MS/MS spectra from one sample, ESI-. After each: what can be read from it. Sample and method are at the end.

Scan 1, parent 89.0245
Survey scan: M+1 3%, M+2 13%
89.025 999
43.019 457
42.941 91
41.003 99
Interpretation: The ion is C3H5O3-. RT = 14.3 min Energy setting: 77.
Annotated peaks: 41.003: C2HO- loss of CH4O2 | 43.019: C2H3O- loss of CH2O2 | 89.025: precursor

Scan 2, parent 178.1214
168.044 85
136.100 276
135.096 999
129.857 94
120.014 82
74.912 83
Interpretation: Unassigned. RT = 14.3 min Energy setting: 77.

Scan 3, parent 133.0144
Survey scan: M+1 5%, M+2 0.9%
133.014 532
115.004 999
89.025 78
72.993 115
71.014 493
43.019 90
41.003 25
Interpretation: Level 2: Malic acid | C4H6O5 | [M-H]- | C(C(=O)O)C(O)C(=O)O A positional isomer or stereoisomer could give the same spectrum. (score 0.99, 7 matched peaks). RT = 14.3 min Energy setting: 77.
Annotated peaks: 41.003: C2HO- loss of C2H4O4 | 43.019: C2H3O- loss of C2H2O4 | 71.014: C3H3O2- loss of CH2O3 | 72.993: C2HO3- loss of C2H4O2 | 89.025: C3H5O3- loss of CO2 | 115.004: C4H3O4- loss of H2O | 133.014: precursor

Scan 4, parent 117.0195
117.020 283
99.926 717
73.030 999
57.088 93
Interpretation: The ion is C4H5O4-. RT = 14.3 min Energy setting: 77.
Annotated peaks: 73.030: C3H5O2- loss of CO2 | 117.020: precursor

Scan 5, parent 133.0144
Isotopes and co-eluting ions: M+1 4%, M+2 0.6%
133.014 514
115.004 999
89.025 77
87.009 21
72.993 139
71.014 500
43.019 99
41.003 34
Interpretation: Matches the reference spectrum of Malic acid. Formula C4H6O5, ion [M-H]-, structure O=C(O)CC(O)C(=O)O. A positional isomer or stereoisomer could give the same spectrum. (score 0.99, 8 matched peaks). RT = 14.2 min Energy setting: 77.
Annotated peaks: 41.003: C2HO- loss of C2H4O4 | 43.019: C2H3O- loss of C2H2O4 | 71.014: C3H3O2- loss of CH2O3 | 72.993: C2HO3- loss of C2H4O2 | 87.009: C3H3O3- loss of CH2O2 | 89.025: C3H5O3- loss of CO2 | 115.004: C4H3O4- loss of H2O | 133.014: precursor

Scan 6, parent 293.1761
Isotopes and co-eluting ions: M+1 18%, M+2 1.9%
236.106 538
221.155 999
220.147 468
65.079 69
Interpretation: Likely formula C17H26O4 ([M-H]-, ion C17H25O4-). RT = 14.2 min Energy setting: 77.
Candidates for C17H26O4 [M-H]-, with the chance of each: 36% CC(C)(C)C1=CC(O)(CCC(=O)O)C=C(C(C)(C)C)C1=O | 4% CCOC(=O)C1=CC(O)(C(C)(C)C)C(=O)C(C(C)(C)C)=C1 | 4% (3,5-ditert-butyl-4-hydroxyphenyl) 3-hydroxypropanoate, CC(C)(C)c1cc(OC(=O)CCO)cc(C(C)(C)C)c1O | 56% none of these
Annotated peaks: 220.147: C14H20O2-• | 221.155: C14H21O2- loss of C3H4O2 | 236.106: C13H16O4-•

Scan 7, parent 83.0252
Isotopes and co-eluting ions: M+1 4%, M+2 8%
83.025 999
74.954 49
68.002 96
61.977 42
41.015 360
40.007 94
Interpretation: Likely formula C3H4N2O ([M-H]-, ion C3H3N2O-). RT = 14.2 min Energy setting: 77.
Candidates for C3H4N2O [M-H]-, with the chance of each: 43% N-cyanoacetamide, CC(=O)NC#N | 57% none of these
Annotated peaks: 68.002: C2N2O-• | 83.025: precursor

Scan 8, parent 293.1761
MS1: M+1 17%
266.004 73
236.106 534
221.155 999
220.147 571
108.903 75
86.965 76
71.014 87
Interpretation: Formula only (level 4): ion C17H25O4-; adduct uncertain. RT = 14.1 min Energy setting: 77.
Annotated peaks: 71.014: C3H3O2- | 220.147: C14H20O2-• | 221.155: C14H21O2- loss of C3H4O2 | 236.106: C13H16O4-•

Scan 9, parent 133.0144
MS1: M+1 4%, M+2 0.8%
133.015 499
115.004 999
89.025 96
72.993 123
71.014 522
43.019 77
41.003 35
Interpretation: Level 2: Malic acid | C4H6O5 | [M-H]- | O=C(O)CC(O)C(=O)O. RT = 14.2 min Energy setting: 77.
Annotated peaks: 41.003: C2HO- loss of C2H4O4 | 43.019: C2H3O- loss of C2H2O4 | 71.014: C3H3O2- loss of CH2O3 | 72.993: C2HO3- loss of C2H4O2 | 89.025: C3H5O3- loss of CO2 | 115.004: C4H3O4- loss of H2O | 133.015: precursor

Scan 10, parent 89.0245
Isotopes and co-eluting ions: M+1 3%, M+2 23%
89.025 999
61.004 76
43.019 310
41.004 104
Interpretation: The ion is C3H5O3-. RT = 14.1 min Energy setting: 77.
Annotated peaks: 41.004: C2HO- loss of CH4O2 | 43.019: C2H3O- loss of CH2O2 | 89.025: precursor

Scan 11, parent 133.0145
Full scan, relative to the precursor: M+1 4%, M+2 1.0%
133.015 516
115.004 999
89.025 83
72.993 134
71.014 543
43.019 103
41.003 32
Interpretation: Neutral formula C4H6O5 ([M-H]-); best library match Malic acid, SMILES O=C(O)CC(O)C(=O)O. RT = 14.1 min Energy setting: 77.
Annotated peaks: 41.003: C2HO- loss of C2H4O4 | 43.019: C2H3O- loss of C2H2O4 | 71.014: C3H3O2- loss of CH2O3 | 72.993: C2HO3- loss of C2H4O2 | 89.025: C3H5O3- loss of CO2 | 115.004: C4H3O4- loss of H2O | 133.015: precursor

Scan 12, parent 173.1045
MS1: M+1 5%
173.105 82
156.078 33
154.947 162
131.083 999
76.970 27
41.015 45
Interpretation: The ion is C6H13N4O2-. Likely class: Carboxylic acids and derivatives. RT = 14.3 min Energy setting: 77.
Annotated peaks: 131.083: C5H11N2O2- loss of CH2N2 | 173.105: precursor

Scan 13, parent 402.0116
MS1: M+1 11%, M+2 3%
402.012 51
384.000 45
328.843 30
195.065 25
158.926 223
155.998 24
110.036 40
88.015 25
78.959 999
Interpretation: Cytidine 5'-diphosphate, N=c1ccn(C2OC(COP(=O)(O)OP(=O)(O)O)C(O)C2O)c(O)n1; C9H15N3O11P2, [M-H]-. No standard was run. RT = 14.2 min Energy setting: 77.
Candidates for C9H15N3O11P2 [M-H]-, with the chance of each: 90% Cytidine 5'-diphosphate, N=c1ccn(C2OC(COP(=O)(O)OP(=O)(O)O)C(O)C2O)c(O)n1 | 10% none of these
Annotated peaks: 78.959: O3P- metaphosphate | 110.036: C4H4N3O- from *n1ccc(=N)nc1O | 384.000: C9H12N3O10P2- loss of H2O | 402.012: precursor

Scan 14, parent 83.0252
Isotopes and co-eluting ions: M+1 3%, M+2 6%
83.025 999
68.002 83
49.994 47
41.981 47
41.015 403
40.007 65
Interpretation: Likely formula C3H4N2O ([M-H]-, ion C3H3N2O-). RT = 14.4 min Energy setting: 77.
Candidates for C3H4N2O [M-H]-, with the chance of each: 43% N-cyanoacetamide, CC(=O)NC#N | 57% none of these
Annotated peaks: 68.002: C2N2O-• | 83.025: precursor

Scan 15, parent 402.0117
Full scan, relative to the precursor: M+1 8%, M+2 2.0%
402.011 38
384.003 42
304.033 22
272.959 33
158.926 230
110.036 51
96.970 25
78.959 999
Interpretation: Level 2: Cytidine 5'-diphosphate | C9H15N3O11P2 | [M-H]- | N=c1ccn(C2OC(COP(=O)(O)OP(=O)(O)O)C(O)C2O)c(O)n1. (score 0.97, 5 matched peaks). RT = 14.1 min Energy setting: 77.
Annotated peaks: 78.959: O3P- metaphosphate | 96.970: H2O4P- dihydrogen phosphate | 110.036: C4H4N3O- from *n1ccc(=N)nc1O | 402.011: precursor

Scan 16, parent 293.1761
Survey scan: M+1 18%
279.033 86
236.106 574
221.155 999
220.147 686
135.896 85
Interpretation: The ion is C17H25O4-. RT = 14.2 min Energy setting: 77.
Annotated peaks: 220.147: C14H20O2-• | 221.155: C14H21O2- loss of C3H4O2 | 236.106: C13H16O4-•

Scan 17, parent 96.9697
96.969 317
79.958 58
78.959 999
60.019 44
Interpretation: The ion is H2O4P-. Possibly formed in the source. RT = 14.4 min Energy setting: 77.
Annotated peaks: 78.959: O3P- loss of H2O | 96.969: precursor

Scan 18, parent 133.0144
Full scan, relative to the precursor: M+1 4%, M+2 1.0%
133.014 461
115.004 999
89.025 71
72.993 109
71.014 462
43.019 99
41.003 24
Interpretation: Level 2: Malic acid | C4H6O5 | [M-H]- | C(=O)(O)CC(O)C(=O)O. RT = 14.3 min Energy setting: 77.
Annotated peaks: 41.003: C2HO- loss of C2H4O4 | 43.019: C2H3O- loss of C2H2O4 | 71.014: C3H3O2- loss of CH2O3 | 72.993: C2HO3- loss of C2H4O2 | 89.025: C3H5O3- loss of CO2 | 115.004: C4H3O4- loss of H2O | 133.014: precursor

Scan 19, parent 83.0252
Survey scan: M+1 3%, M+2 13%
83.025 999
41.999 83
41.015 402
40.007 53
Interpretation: Likely formula C3H4N2O ([M-H]-, ion C3H3N2O-). RT = 14.2 min Energy setting: 77.
Candidates for C3H4N2O [M-H]-, with the chance of each: 31% N-cyanoacetamide, CC(=O)NC#N | 69% none of these
Annotated peaks: 41.999: CNO- loss of C2H3N | 83.025: precursor

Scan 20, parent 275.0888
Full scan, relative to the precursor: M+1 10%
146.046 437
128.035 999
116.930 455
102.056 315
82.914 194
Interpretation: The ion is C10H15N2O7-. RT = 14.2 min Energy setting: 77.
Annotated peaks: 102.056: C4H8NO2- | 128.035: C5H6NO3- | 146.046: C5H8NO4-

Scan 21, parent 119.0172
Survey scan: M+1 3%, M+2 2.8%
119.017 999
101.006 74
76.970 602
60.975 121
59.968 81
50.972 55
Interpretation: Best ion formula, uncertain: C4H7O2S-. Likely class: Sulfonyls. RT = 14.2 min Energy setting: 77.
Annotated peaks: 60.975: CHOS- loss of C3H6O | 76.970: CHO2S- loss of C3H6 | 101.006: C4H5OS- loss of H2O | 119.017: precursor

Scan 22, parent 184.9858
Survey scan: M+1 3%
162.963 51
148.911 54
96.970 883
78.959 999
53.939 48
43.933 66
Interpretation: Likely formula C3H7O7P ([M-H]-, ion C3H6O7P-). RT = 14.3 min Energy setting: 77.
Candidates for C3H7O7P [M-H]-, with the chance of each: 30% 3-phosphoglyceric acid, O=C(O)C(O)COP(=O)(O)O | 24% 2-phosphoglyceric acid, O=C(O)C(CO)OP(=O)(O)O | 6% phosphono 2,3-dihydroxypropanoate, O=C(OP(=O)(O)O)C(O)CO | 40% none of these
Annotated peaks: 78.959: O3P- | 96.970: H2O4P- loss of C3H4O3

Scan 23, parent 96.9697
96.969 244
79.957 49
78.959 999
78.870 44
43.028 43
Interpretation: The ion is H2O4P-. Possibly formed in the source. RT = 14.3 min Energy setting: 77.
Annotated peaks: 78.959: O3P- loss of H2O

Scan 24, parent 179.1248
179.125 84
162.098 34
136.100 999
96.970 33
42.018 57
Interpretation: No annotation. RT = 14.2 min Energy setting: 77.

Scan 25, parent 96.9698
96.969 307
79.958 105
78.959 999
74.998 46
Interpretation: The ion is H2O4P-. Possibly formed in the source. RT = 14.2 min Energy setting: 77.
Annotated peaks: 78.959: O3P- loss of H2O | 96.969: precursor

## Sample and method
Organism or sample type: Escherichia coli
Acquired on: Thermo Orbitrap Exploris 240
Dose: 4x MIC
Time: 2 h
Material: bacterial cell pellet
Strain: clinical isolate
Title: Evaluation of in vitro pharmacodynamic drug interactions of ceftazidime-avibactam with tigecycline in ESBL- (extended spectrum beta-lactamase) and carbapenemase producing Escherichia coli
